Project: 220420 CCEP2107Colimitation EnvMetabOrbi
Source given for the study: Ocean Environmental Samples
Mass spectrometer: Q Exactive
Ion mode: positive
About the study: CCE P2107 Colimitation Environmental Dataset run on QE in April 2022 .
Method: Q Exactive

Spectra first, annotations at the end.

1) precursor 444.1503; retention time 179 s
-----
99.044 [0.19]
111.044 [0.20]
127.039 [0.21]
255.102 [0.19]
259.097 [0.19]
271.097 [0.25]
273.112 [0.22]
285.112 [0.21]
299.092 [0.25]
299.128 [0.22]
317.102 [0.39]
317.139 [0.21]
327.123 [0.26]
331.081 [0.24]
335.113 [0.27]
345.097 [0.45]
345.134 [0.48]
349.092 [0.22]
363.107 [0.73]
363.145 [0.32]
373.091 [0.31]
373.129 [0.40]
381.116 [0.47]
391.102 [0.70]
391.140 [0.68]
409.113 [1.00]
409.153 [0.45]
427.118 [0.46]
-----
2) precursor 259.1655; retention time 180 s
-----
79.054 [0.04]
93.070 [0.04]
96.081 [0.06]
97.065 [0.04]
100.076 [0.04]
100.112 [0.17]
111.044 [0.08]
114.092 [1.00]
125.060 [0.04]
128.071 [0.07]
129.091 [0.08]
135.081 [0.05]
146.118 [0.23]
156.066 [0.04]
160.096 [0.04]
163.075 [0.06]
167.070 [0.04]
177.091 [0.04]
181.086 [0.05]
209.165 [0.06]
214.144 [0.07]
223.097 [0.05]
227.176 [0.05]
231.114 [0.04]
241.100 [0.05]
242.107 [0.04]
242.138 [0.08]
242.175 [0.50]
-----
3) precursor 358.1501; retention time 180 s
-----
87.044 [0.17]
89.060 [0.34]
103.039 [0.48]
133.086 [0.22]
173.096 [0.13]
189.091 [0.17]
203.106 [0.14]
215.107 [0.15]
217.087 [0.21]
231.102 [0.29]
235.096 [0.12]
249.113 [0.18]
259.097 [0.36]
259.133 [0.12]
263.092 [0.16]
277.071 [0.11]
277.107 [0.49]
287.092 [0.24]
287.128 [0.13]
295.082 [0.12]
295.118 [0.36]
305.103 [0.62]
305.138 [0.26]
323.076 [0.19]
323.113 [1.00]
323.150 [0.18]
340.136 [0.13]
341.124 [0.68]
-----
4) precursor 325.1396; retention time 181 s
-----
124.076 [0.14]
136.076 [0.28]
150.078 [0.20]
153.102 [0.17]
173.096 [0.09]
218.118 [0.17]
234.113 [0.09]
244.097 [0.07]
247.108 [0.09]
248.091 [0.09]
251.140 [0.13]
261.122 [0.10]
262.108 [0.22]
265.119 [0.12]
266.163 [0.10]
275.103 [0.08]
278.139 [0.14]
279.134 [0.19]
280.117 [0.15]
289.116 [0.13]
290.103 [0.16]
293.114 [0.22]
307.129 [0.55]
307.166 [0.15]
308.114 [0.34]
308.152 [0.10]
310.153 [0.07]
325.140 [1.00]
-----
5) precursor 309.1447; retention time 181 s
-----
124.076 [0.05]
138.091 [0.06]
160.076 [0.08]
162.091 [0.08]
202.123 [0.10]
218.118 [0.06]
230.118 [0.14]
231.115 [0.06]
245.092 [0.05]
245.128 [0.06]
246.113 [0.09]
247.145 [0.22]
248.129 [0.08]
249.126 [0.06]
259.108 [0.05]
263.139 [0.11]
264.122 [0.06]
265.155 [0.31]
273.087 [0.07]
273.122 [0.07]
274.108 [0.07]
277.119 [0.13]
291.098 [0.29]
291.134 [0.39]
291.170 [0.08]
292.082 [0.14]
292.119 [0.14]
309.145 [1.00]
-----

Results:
1 (444.1503): Ion C19H26NO11+, likely [M+NH4]+ of C19H22O11; structure open.
Fragment ions: 409.113 C19H21O10+ (loss of H2O + NH3); 391.102 C19H19O9+ (loss of 2 H2O + NH3); 373.091 C19H17O8+ (loss of H9NO3); 363.107 C18H19O8+ (loss of CH7NO3); 349.092 C17H17O8+ (loss of C2H9NO3); 345.097 C18H17O7+ (loss of CH9NO4); 335.113 C17H19O7+ (loss of C2H7NO4); 331.081 C17H15O7+ (loss of C2H11NO4); 317.139 C18H21O5+ (loss of CH5NO6); 317.102 C17H17O6+ (loss of C2H9NO5); 299.128 C18H19O4+ (loss of CH7NO7); 299.092 C17H15O5+ (loss of C2H11NO6); 285.112 C17H17O4+ (loss of C2H9NO7); 273.112 C16H17O4+ (loss of C3H9NO7); 271.097 C16H15O4+ (loss of C3H11NO7); 259.097 C15H15O4+ (loss of C4H11NO7); 255.102 C16H15O3+ (loss of C3H11NO8); 127.039 C6H7O3+; 111.044 C6H7O2+; 99.044 C5H7O2+
2 (259.1655): Ion C12H23N2O4+, likely [M+H]+ of C12H22N2O4; structure open.
Fragment ions: 242.138 C12H20NO4+ (loss of NH3); 214.144 C11H20NO3+ (loss of CH3NO); 181.086 C10H13O3+ (loss of C2H10N2O); 163.075 C10H11O2+ (loss of C2H12N2O2); 160.096 C7H14NO3+ (loss of C5H9NO); 156.066 C7H10NO3+ (loss of C5H13NO); 146.118 C7H16NO2+ (loss of C5H7NO2); 135.081 C9H11O+ (loss of C3H12N2O3); 129.091 C7H13O2+ (loss of C5H10N2O2); 128.071 C6H10NO2+ (loss of C6H13NO2); 125.060 C7H9O2+ (loss of C5H14N2O2); 114.092 C6H12NO+ (loss of C6H11NO3); 111.044 C6H7O2+ (loss of C6H16N2O2); 100.112 C6H14N+ (loss of C6H9NO4); 100.076 C5H10NO+ (loss of C7H13NO3); 96.081 C6H10N+ (loss of C6H13NO4); 93.070 C7H9+ (loss of C5H14N2O4)
3 (358.1501): Ion formula C16H24NO8+; adduct and structure open.
Fragment ions: 341.124 C16H21O8+ (loss of NH3); 323.113 C16H19O7+ (loss of H2O + NH3); 305.103 C16H17O6+ (loss of 2 H2O + NH3); 295.118 C15H19O6+ (loss of CH5NO2); 295.082 C14H15O7+ (loss of C2H9NO); 287.092 C16H15O5+ (loss of H9NO3); 277.107 C15H17O5+ (loss of CH7NO3); 277.071 C14H13O6+ (loss of C2H11NO2); 263.092 C14H15O5+ (loss of C2H9NO3); 259.097 C15H15O4+ (loss of CH9NO4); 249.113 C14H17O4+ (loss of C2H7NO4); 231.102 C14H15O3+ (loss of C2H9NO5); 217.087 C13H13O3+ (loss of C3H11NO5); 215.107 C14H15O2+ (loss of C2H9NO6); 203.106 C13H15O2+ (loss of C3H9NO6); 189.091 C12H13O2+ (loss of C4H11NO6); 173.096 C12H13O+ (loss of C4H11NO7); 133.086 C6H13O3+; 103.039 C4H7O3+; 89.060 C4H9O2+; 87.044 C4H7O2+
4 (325.1396): Ion formula C15H21N2O6+; adduct and structure open.
Fragment ions: 325.140 precursor; 308.114 C15H18NO6+ (loss of NH3); 307.129 C15H19N2O5+ (loss of H2O); 293.114 C14H17N2O5+ (loss of CH4O); 290.103 C15H16NO5+ (loss of H2O + NH3); 279.134 C14H19N2O4+ (loss of CH2O2); 275.103 C14H15N2O4+ (loss of CH6O2); 265.119 C13H17N2O4+ (loss of C2H4O2); 262.108 C14H16NO4+ (loss of CH5NO2); 251.140 C13H19N2O3+ (loss of C2H2O3); 248.091 C13H14NO4+ (loss of C2H7NO2); 247.108 C13H15N2O3+ (loss of C2H6O3); 244.097 C14H14NO3+ (loss of CH7NO3); 234.113 C13H16NO3+ (loss of C2H5NO3); 218.118 C13H16NO2+ (loss of C2H5NO4); 173.096 C12H13O+ (loss of C3H8N2O5); 153.102 C8H13N2O+ (loss of C7H8O5); 136.076 C8H10NO+ (loss of C7H11NO5); 124.076 C7H10NO+
5 (309.1447): Ion formula C15H21N2O5+; adduct and structure open.
Fragment ions: 309.145 precursor; 292.119 C15H18NO5+ (loss of NH3); 291.134 C15H19N2O4+ (loss of H2O); 277.119 C14H17N2O4+ (loss of CH4O); 274.108 C15H16NO4+ (loss of H2O + NH3); 265.155 C14H21N2O3+ (loss of CO2); 264.122 C14H18NO4+ (loss of CH3NO); 263.139 C14H19N2O3+ (loss of CH2O2); 259.108 C14H15N2O3+ (loss of CH6O2); 248.129 C14H18NO3+ (loss of CH3NO2); 247.145 C14H19N2O2+ (loss of CH2O3); 246.113 C14H16NO3+ (loss of CH5NO2); 245.092 C13H13N2O3+ (loss of C2H8O2); 230.118 C14H16NO2+ (loss of CH5NO3); 218.118 C13H16NO2+ (loss of C2H5NO3); 202.123 C13H16NO+ (loss of C2H5NO4); 162.091 C10H12NO+ (loss of C5H9NO4); 160.076 C10H10NO+ (loss of C5H11NO4); 138.091 C8H12NO+ (loss of C7H9NO4); 124.076 C7H10NO+ (loss of C8H11NO4)
